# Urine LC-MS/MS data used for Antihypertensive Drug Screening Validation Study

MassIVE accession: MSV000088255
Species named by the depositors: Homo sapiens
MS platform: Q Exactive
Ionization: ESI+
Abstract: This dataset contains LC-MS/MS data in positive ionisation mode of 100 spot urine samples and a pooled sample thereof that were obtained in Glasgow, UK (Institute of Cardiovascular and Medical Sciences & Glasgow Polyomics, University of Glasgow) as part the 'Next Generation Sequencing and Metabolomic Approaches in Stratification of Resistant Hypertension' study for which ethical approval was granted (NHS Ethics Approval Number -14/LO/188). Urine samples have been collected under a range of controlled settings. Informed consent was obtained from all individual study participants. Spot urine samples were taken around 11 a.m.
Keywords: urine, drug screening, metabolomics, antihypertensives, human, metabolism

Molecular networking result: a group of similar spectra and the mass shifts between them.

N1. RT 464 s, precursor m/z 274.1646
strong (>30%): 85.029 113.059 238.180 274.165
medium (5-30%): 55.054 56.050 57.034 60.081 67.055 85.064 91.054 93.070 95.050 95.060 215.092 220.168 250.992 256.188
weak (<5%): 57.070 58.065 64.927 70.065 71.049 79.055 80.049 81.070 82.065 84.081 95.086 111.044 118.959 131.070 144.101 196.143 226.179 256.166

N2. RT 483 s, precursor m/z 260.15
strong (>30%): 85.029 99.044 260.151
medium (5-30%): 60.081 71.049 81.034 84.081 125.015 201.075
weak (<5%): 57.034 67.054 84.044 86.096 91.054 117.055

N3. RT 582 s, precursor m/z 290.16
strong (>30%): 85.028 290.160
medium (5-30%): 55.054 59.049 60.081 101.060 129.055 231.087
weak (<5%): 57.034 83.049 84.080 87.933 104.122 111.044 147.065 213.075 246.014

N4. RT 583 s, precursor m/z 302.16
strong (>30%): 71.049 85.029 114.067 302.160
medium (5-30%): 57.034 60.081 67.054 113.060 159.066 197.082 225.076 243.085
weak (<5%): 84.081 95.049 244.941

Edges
N3 vs N2: delta m/z 30.010, +CH2O
N4 vs N3: delta m/z 12.000, +C
N3 vs N1: delta m/z 15.995, +O

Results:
N3: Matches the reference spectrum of CAR 6:1;O2: C13H23NO6, ion [M+H]+. Only the carbons, unsaturation and extra oxygens of the chain are known. Belongs to acylcarnitine.
N2: CAR 5:1;O, C12H21NO5, [M+H]+; acylcarnitine by its class-specific fragments.
N4: [M+H]+ of CAR 7:2;O2, C14H23NO6 (rule-based lipid annotation). Only the carbons, unsaturation and extra oxygens of the chain are known.
N1: Lipid: CAR 6:1;O (C13H23NO5, [M+H]+).
